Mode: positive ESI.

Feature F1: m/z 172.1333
81.071 (6) [C6H9+ (C3H9NO2 lost)]
83.086 (5) [C6H11+ (C3H7NO2 lost)]
91.055 (3)
93.070 (3)
95.086 (7) [C7H11+ (C2H7NO2 lost)]
109.102 (100) [C8H13+ (CH5NO2 lost)]
111.081 (4)
119.086 (8) [C9H11+ (2 H2O + NH3 lost)]
137.096 (6) [C9H13O+ (H2O + NH3 lost)]
155.107 (16) [C9H15O2+ (NH3 lost)]
Interpretation: The ion is C9H18NO2+. Estimated probability 1.00. Observed at 429 s.

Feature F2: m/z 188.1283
79.055 (11) [C6H7+]
81.071 (8) [C6H9+]
83.086 (28) [C6H11+]
86.061 (5) [C4H8NO+]
97.102 (100) [C7H13+ (C2H5NO3 lost)]
107.086 (17) [C8H11+ (CH7NO3 lost)]
125.096 (80) [C8H13O+ (CH5NO2 lost)]
142.123 (19) [C8H16NO+ (CH2O2 lost)]
171.102 (7) [C9H15O3+ (NH3 lost)]
188.129 (5) [C9H18NO3+ precursor]
Interpretation: The ion is C9H18NO3+. Estimated probability 1.00. Observed at 431 s.

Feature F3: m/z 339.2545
79.055 (16) [C6H7+]
83.086 (21) [C6H11+]
97.102 (75) [C7H13+]
107.086 (42) [C8H11+]
125.096 (100) [C8H13O+]
135.081 (23) [C9H11O+]
149.096 (14) [C10H13O+]
153.091 (20) [C9H13O2+]
203.128 (47) [C10H19O4+]
275.201 (33) [C18H27O2+ (C2H8O2 lost)]
Interpretation: The ion is C20H35O4+. Estimated probability 1.00. Observed at 432 s.

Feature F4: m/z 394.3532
83.086 (4)
85.102 (44) [C6H13+]
89.060 (100)
107.071 (4) [C4H11O3+]
133.086 (56)
151.097 (8) [C6H15O4+]
177.113 (12)
195.123 (80) [C8H19O5+]
309.281 (4) [C20H37O2+ (CH11NO3 lost)]
377.326 (61) [C21H45O5+ (NH3 lost)]
Interpretation: C21H48NO5+; most likely C21H44O5 as [M+NH4]+. No structure assigned. Estimated probability 0.94. Observed at 433 s.
Candidates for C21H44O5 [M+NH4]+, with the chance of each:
  0.13 2-[2-[2-(2-tridecoxyethoxy)ethoxy]ethoxy]ethanol, CCCCCCCCCCCCCOCCOCCOCCOCCO
  0.06 2-[2-[2-(2-tridecan-7-yloxyethoxy)ethoxy]ethoxy]ethanol, CCCCCCC(CCCCCC)OCCOCCOCCOCCO
  0.04 CCCCCCCCCCCC(C)OCCOCCOCCOCCO (in silico)
  0.77 other

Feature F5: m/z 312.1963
91.055 (2)
100.076 (100) [C5H10NO+]
119.086 (31) [C9H11+]
194.118 (10) [C11H16NO2+]
312.197 (20) [C20H26NO2+ precursor]
Interpretation: C20H26NO2+; most likely C20H25NO2 as [M+H]+. No structure assigned. Estimated probability 0.93. Observed at 436 s.
Candidates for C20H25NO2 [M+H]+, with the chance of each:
  0.15 [4-(2-phenylpropan-2-yl)phenyl] N,N-diethylcarbamate, CCN(CC)C(=O)Oc1ccc(C(C)(C)c2ccccc2)cc1
  0.85 other

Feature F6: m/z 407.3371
85.102 (18) [C6H13+]
89.060 (100)
97.102 (5) [C7H13+]
115.920 (4)
133.086 (50)
135.055 (4)
239.149 (9) [C10H23O6+]
333.875 (4)
Interpretation: The ion is C22H47O6+. Estimated probability 1.00. Observed at 436 s.

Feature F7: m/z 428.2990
87.045 (8) [C4H7O2+]
93.070 (4) [C7H9+]
117.055 (100) [C5H9O3+]
121.065 (14) [C8H9O+]
165.091 (18) [C10H13O2+]
221.116 (5)
271.155 (5) [C14H23O5+]
277.217 (7) [C18H29O2+]
299.149 (20)
428.297 (6)
Interpretation: C23H42NO6+; most likely C23H38O6 as [M+NH4]+. No structure assigned. Likely class: Benzene and substituted derivatives. Estimated probability 0.97. Observed at 438 s.
Candidates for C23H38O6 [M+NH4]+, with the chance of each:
  0.20 COC(=O)COCCOCCOCCOc1ccc(C(C)(C)CC(C)(C)C)cc1 (in silico)
  0.04 CCCCCCCCc1ccc(OCCOCCOCCOCC(=O)OC)cc1
  0.76 other

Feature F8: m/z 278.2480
81.071 (86) [C6H9+]
93.070 (33) [C7H9+]
95.086 (100) [C7H11+]
107.086 (27) [C8H11+]
109.102 (44) [C8H13+]
121.102 (34) [C9H13+]
123.117 (27) [C9H15+]
243.211 (37) [C18H27+ (H2O + NH3 lost)]
261.222 (57) [C18H29O+ (NH3 lost)]
278.248 (26) [C18H32NO+ precursor]
Interpretation: The ion is C18H32NO+. Estimated probability 0.96. Observed at 442 s.

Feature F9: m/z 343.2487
85.065 (7) [C5H9O+]
99.045 (44) [C5H7O2+]
99.081 (100) [C6H11O+]
121.102 (12) [C9H13+]
139.112 (12) [C9H15O+]
149.133 (12) [C11H17+]
167.143 (17) [C11H19O+]
177.128 (10) [C12H17O+]
195.138 (38) [C12H19O2+]
213.149 (35) [C12H21O3+]
Interpretation: The ion is C19H35O5+. Another ion of the same compound would help confirm this. Estimated probability 0.94. Observed at 443 s.

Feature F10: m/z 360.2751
99.045 (40) [C5H7O2+]
99.081 (100) [C6H11O+]
121.102 (11) [C9H13+]
149.133 (11) [C11H17+]
167.143 (13) [C11H19O+]
177.128 (11) [C12H17O+]
195.138 (57) [C12H19O2+]
213.149 (49) [C12H21O3+]
227.164 (20) [C13H23O3+]
311.222 (10)
Interpretation: The ion is C19H38NO5+. Estimated probability 0.98. Observed at 444 s.

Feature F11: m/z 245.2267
81.071 (15) [C6H9+]
93.070 (16) [C7H9+]
95.086 (17) [C7H11+]
119.086 (18) [C9H11+]
121.101 (17) [C9H13+]
133.101 (29) [C10H13+]
147.117 (21) [C11H15+ (C7H14 lost)]
161.133 (28) [C12H17+ (C6H12 lost)]
175.148 (20) [C13H19+ (C5H10 lost)]
245.227 (100) [C18H29+ precursor]
Interpretation: The ion is C18H29+. Estimated probability 1.00. Observed at 448 s.

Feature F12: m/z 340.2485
117.055 (100) [C5H9O3+]
121.065 (8) [C8H9O+]
133.065 (3)
151.076 (25) [C9H11O2+]
211.097 (60) [C11H15O4+]
Interpretation: The ion is C19H34NO4+. Likely class: Benzene and substituted derivatives. Estimated probability 1.00. Observed at 448 s.

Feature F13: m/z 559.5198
81.071 (76) [C6H9+]
83.086 (37) [C6H11+]
95.086 (77) [C7H11+]
97.102 (27) [C7H13+]
109.102 (52) [C8H13+]
123.117 (34) [C9H15+]
147.117 (24) [C11H15+]
245.227 (86) [C18H29+]
263.237 (100) [C18H31O+]
280.263 (46)
Interpretation: The ion is C36H67N2O2+. Estimated probability 0.97. Observed at 449 s.

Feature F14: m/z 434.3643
81.071 (7) [C6H9+]
93.070 (7) [C7H9+]
95.086 (9) [C7H11+]
109.102 (17) [C8H13+]
154.123 (75) [C9H16NO+]
156.139 (9)
172.133 (100) [C9H18NO2+]
398.342 (12)
416.351 (17)
434.365 (35) [C27H48NO3+ precursor]
Interpretation: Level 3: related to FA 18:2 amide of gamma-aminobutyric acid, with +C5H8 (+68.0626 Da). Ion C27H48NO3+, neutral C27H47NO3. The formula is firmer than the structure. Observed at 459 s.

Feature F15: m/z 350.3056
91.055 (6) [C7H7+]
93.071 (100) [C7H9+]
105.070 (6) [C8H9+]
110.097 (17) [C7H12N+]
133.101 (84) [C10H13+]
150.128 (15) [C10H16N+]
151.112 (63) [C10H15O+]
168.138 (29) [C10H18NO+]
200.201 (79) [C12H26NO+]
350.306 (9) [C22H40NO2+ precursor]
Interpretation: The ion is C22H40NO2+. Estimated probability 0.99. Observed at 461 s.

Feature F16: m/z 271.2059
109.102 (61) [C8H13+]
145.101 (4) [C11H13+]
159.117 (5) [C12H15+]
161.096 (8) [C11H13O+]
163.112 (11) [C11H15O+]
173.096 (4) [C12H13O+ (C7H14 lost)]
187.112 (47) [C13H15O+ (C6H12 lost)]
215.143 (11) [C15H19O+ (C4H8 lost)]
253.195 (9) [C19H25+ (H2O lost)]
271.206 (100) [C19H27O+ precursor]
Interpretation: The ion is C19H27O+. Estimated probability 1.00. Observed at 464 s.

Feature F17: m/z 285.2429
81.071 (45) [C6H9+]
83.086 (48) [C6H11+]
95.086 (51) [C7H11+]
97.102 (49) [C7H13+]
99.081 (70) [C6H11O+]
109.102 (30) [C8H13+]
111.117 (24) [C8H15+]
121.102 (40) [C9H13+]
217.195 (41) [C16H25+ (CH8O3 lost)]
271.227 (100) [C16H31O3+ (CH2 lost)]
Interpretation: C17H33O3+; most likely C17H32O3 as [M+H]+. No structure assigned. Estimated probability 0.89. Observed at 467 s.
Candidates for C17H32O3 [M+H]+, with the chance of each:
  0.10 methyl 12-oxohexadecanoate, CCCCC(=O)CCCCCCCCCCC(=O)OC
  0.03 methyl 11-oxohexadecanoate, CCCCCC(=O)CCCCCCCCCC(=O)OC
  0.87 other

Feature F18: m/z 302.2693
81.071 (15) [C6H9+]
83.086 (14) [C6H11+]
95.086 (15) [C7H11+]
97.102 (18) [C7H13+]
99.081 (29) [C6H11O+]
121.102 (13) [C9H13+]
123.117 (9) [C9H15+]
217.195 (18) [C16H25+ (CH11NO3 lost)]
235.206 (12) [C16H27O+ (CH9NO2 lost)]
271.227 (100) [C16H31O3+ (CH5N lost)]
Interpretation: The ion is C17H36NO3+. Estimated probability 1.00. Observed at 468 s.

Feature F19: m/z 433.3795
95.086 (3)
109.102 (10) [C8H13+]
119.086 (3)
137.096 (3)
154.123 (100) [C9H16NO+]
171.149 (63) [C9H19N2O+]
416.353 (3)
433.379 (3) [C27H49N2O2+ precursor]
Interpretation: The ion is C27H49N2O2+. Estimated probability 0.99. Observed at 472 s.

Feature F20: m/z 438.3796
85.102 (16) [C6H13+]
89.060 (100)
95.087 (3)
107.087 (3)
133.086 (57)
151.097 (4) [C6H15O4+]
177.113 (7)
239.150 (19) [C10H23O6+]
271.264 (6)
421.353 (26) [C23H49O6+ (NH3 lost)]
Interpretation: C23H52NO6+; most likely C23H48O6 as [M+NH4]+. No structure assigned. Estimated probability 0.97. Observed at 474 s.
Candidates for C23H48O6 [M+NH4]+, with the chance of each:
  0.30 2-[2-[2-[2-(2-tridecoxyethoxy)ethoxy]ethoxy]ethoxy]ethanol, CCCCCCCCCCCCCOCCOCCOCCOCCOCCO
  0.70 other

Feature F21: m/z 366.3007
107.086 (4) [C8H11+]
119.086 (4) [C9H11+]
121.102 (3)
147.118 (4)
149.096 (4)
163.112 (3)
177.127 (9)
261.222 (10) [C18H29O+]
289.216 (100) [C19H29O2+ (C3H11NO lost)]
321.244 (11) [C20H33O3+ (C2H7N lost)]
Interpretation: The ion is C22H40NO3+. Estimated probability 1.00. Observed at 474 s.

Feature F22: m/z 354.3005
95.086 (23) [C7H11+]
99.081 (40) [C6H11O+]
135.117 (15) [C10H15+]
140.107 (24) [C8H14NO+]
151.112 (33) [C10H15O+]
161.133 (20) [C12H17+]
172.134 (48) [C9H18NO2+]
241.196 (14) [C18H25+]
277.217 (100) [C18H29O2+ (C3H11NO lost)]
309.242 (28)
Interpretation: The ion is C21H40NO3+. Estimated probability 0.98. Observed at 475 s.

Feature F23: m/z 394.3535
85.102 (17) [C6H13+]
89.060 (100)
95.050 (8) [C6H7O+]
107.071 (5) [C4H11O3+]
113.060 (8) [C6H9O2+]
133.086 (42)
151.097 (7) [C6H15O4+]
177.113 (10)
195.123 (34) [C8H19O5+]
377.327 (33) [C21H45O5+ (NH3 lost)]
Interpretation: C21H48NO5+; most likely C21H44O5 as [M+NH4]+. No structure assigned. Estimated probability 0.97. Observed at 476 s.
Candidates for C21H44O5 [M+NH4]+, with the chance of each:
  0.22 2-[2-[2-(2-tridecoxyethoxy)ethoxy]ethoxy]ethanol, CCCCCCCCCCCCCOCCOCCOCCOCCO
  0.11 2-[2-[2-[2-(11-methyldodecoxy)ethoxy]ethoxy]ethoxy]ethanol, CC(C)CCCCCCCCCCOCCOCCOCCOCCO
  0.03 CCCCCCCCCC(C)CCOCCOCCOCCOCCO (in silico)
  0.64 other

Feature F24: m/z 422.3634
81.071 (3) [C6H9+]
95.086 (29) [C7H11+]
97.102 (15) [C7H13+]
112.113 (3)
122.097 (4)
123.081 (5)
140.107 (100) [C8H14NO+]
158.118 (83) [C8H16NO2+]
422.363 (3) [C26H48NO3+ precursor]
Interpretation: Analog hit: FA 18:1 amide of gamma-aminobutyric acid | [M+H]+ | delta +54.0470 | +C4H6. Ion C26H48NO3+, neutral C26H47NO3. The link is tentative. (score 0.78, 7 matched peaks). Observed at 484 s.

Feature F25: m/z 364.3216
82.066 (100) [C5H8N+]
83.050 (24) [C5H7O+]
100.076 (40) [C5H10NO+]
Interpretation: The ion is C23H42NO2+. Estimated probability 0.99. Observed at 486 s.

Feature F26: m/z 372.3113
81.071 (5) [C6H9+]
91.055 (9) [C7H7+]
93.071 (70) [C7H9+]
105.070 (11) [C8H9+]
107.086 (11) [C8H11+]
123.117 (8) [C9H15+]
125.097 (6) [C8H13O+]
133.101 (100) [C10H13+]
151.112 (51) [C10H15O+]
355.285 (10) [C21H39O4+ (NH3 lost)]
Interpretation: The ion is C21H42NO4+. Estimated probability 1.00. Observed at 490 s.

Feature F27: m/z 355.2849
81.071 (10) [C6H9+]
93.071 (57) [C7H9+]
105.071 (9) [C8H9+]
107.086 (11) [C8H11+]
109.102 (9) [C8H13+]
123.117 (23) [C9H15+]
125.097 (13) [C8H13O+]
133.101 (100) [C10H13+]
151.112 (59) [C10H15O+]
355.286 (25) [C21H39O4+ precursor]
Interpretation: C21H39O4+; most likely C21H38O4 as [M+H]+. No structure assigned. Estimated probability 0.78. Observed at 491 s.

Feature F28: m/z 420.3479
80.948 (9)
81.071 (10) [C6H9+]
95.086 (34) [C7H11+]
97.102 (13) [C7H13+]
140.107 (100) [C8H14NO+]
142.123 (19) [C8H16NO+]
158.118 (88) [C8H16NO2+]
384.325 (13)
402.338 (16) [C26H44NO2+ (H2O lost)]
420.347 (51) [C26H46NO3+ precursor]
Interpretation: C26H46NO3+; most likely C26H45NO3 as [M+H]+. No structure assigned. Estimated probability 0.84. Observed at 493 s.

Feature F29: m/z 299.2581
81.071 (49) [C6H9+]
83.086 (100) [C6H11+]
95.086 (59) [C7H11+]
97.102 (90) [C7H13+]
111.117 (53) [C8H15+]
133.101 (43) [C10H13+]
147.117 (44) [C11H15+]
231.211 (56) [C17H27+ (CH8O3 lost)]
249.222 (42) [C17H29O+ (CH6O2 lost)]
267.232 (42) [C17H31O2+ (CH4O lost)]
Interpretation: The ion is C18H35O3+. Estimated probability 1.00. Observed at 496 s.

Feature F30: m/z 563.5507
81.071 (15) [C6H9+]
83.086 (24) [C6H11+]
95.086 (18) [C7H11+]
97.102 (26) [C7H13+]
121.102 (13) [C9H13+]
135.117 (16) [C10H15+]
149.133 (13) [C11H17+]
247.242 (28) [C18H31+]
265.253 (28) [C18H33O+]
282.279 (100) [C18H36NO+]
Interpretation: The ion is C36H71N2O2+. Estimated probability 1.00. Observed at 496 s.

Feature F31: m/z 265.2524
81.071 (41) [C6H9+]
83.086 (45) [C6H11+]
95.086 (50) [C7H11+]
97.102 (44) [C7H13+]
109.102 (29) [C8H13+]
121.102 (29) [C9H13+]
135.117 (34) [C10H15+]
149.133 (19) [C11H17+]
247.242 (36) [C18H31+ (H2O lost)]
265.253 (100) [C18H33O+ precursor]
Interpretation: The ion is C18H33O+. Likely class: Fatty Acyls. Estimated probability 1.00. Co-elutes with F30, which gives this ion as a fragment: possibly formed in the source. Observed at 497 s.

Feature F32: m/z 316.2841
81.071 (25) [C6H9+]
83.086 (56) [C6H11+]
95.086 (33) [C7H11+]
97.102 (57) [C7H13+]
111.117 (34) [C8H15+]
133.101 (22) [C10H13+]
147.117 (23) [C11H15+]
231.211 (41) [C17H27+ (CH11NO3 lost)]
249.221 (48) [C17H29O+ (CH9NO2 lost)]
267.232 (100) [C17H31O2+ (CH7NO lost)]
Interpretation: The ion is C18H38NO3+. Estimated probability 0.97. Observed at 497 s.

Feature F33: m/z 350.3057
91.055 (27) [C7H7+]
93.070 (41) [C7H9+]
119.086 (92) [C9H11+]
121.101 (5) [C9H13+]
136.112 (100) [C9H14N+]
151.112 (47) [C10H15O+]
168.139 (48) [C10H18NO+]
200.201 (11) [C12H26NO+]
318.280 (10) [C21H36NO+ (CH4O lost)]
350.306 (12) [C22H40NO2+ precursor]
Interpretation: The ion is C22H40NO2+. Estimated probability 1.00. Observed at 502 s.

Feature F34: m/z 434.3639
81.071 (8) [C6H9+]
85.066 (9) [C5H9O+]
95.086 (7) [C7H11+]
109.102 (20) [C8H13+]
154.123 (78) [C9H16NO+]
156.138 (12) [C9H18NO+]
172.133 (100) [C9H18NO2+]
398.343 (12) [C27H44NO+ (2 H2O lost)]
416.354 (17) [C27H46NO2+ (H2O lost)]
434.364 (32) [C27H48NO3+ precursor]
Interpretation: The ion is C27H48NO3+. Estimated probability 0.99. Observed at 511 s.

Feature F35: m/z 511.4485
107.086 (5) [C8H11+]
109.102 (12) [C8H13+]
149.096 (38) [C10H13O+]
154.123 (52) [C9H16NO+]
166.123 (36) [C10H16NO+]
167.107 (14) [C10H15O2+]
172.133 (100) [C9H18NO2+]
398.343 (8) [C27H44NO+]
416.353 (13) [C27H46NO2+ (C3H13NO2 lost)]
434.363 (9)
Interpretation: The ion is C30H59N2O4+. Estimated probability 0.91. Observed at 511 s.

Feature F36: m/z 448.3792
84.081 (6) [C5H10N+]
85.065 (100) [C5H9O+]
107.086 (8) [C8H11+]
121.101 (11) [C9H13+]
125.097 (7) [C8H13O+]
131.086 (7) [C10H11+]
148.112 (7) [C10H14N+]
149.096 (27) [C10H13O+]
166.123 (37) [C10H16NO+]
167.107 (9) [C10H15O2+]
Interpretation: The ion is C28H50NO3+. Estimated probability 0.99. Observed at 517 s.

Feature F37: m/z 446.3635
95.087 (3)
107.086 (4) [C8H11+]
108.082 (3)
123.081 (6) [C8H11O+]
131.086 (5) [C10H11+]
141.092 (3)
148.112 (10) [C10H14N+]
149.096 (74) [C10H13O+]
166.123 (100) [C10H16NO+]
167.107 (15) [C10H15O2+]
Interpretation: The ion is C28H48NO3+. Estimated probability 0.91. Observed at 518 s.

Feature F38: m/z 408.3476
81.071 (16) [C6H9+]
82.066 (6) [C5H8N+]
83.086 (14) [C6H11+]
98.097 (20) [C6H12N+]
126.092 (100) [C7H12NO+]
144.102 (67) [C7H14NO2+]
Interpretation: C25H46NO3+; most likely C25H45NO3 as [M+H]+. No structure assigned. Estimated probability 0.80. Observed at 520 s.

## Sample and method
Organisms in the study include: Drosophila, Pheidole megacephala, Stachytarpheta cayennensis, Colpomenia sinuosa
Instrument: Q Exactive
Preparation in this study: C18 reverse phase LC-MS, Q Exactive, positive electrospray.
This injection: method: C18 reverse phase, positive mode, Q Exactive; latitude and longitude as deposited: 21.64 N, 158.07 W; material: seawater dissolved organic matter; extract: methanol (100%)
Data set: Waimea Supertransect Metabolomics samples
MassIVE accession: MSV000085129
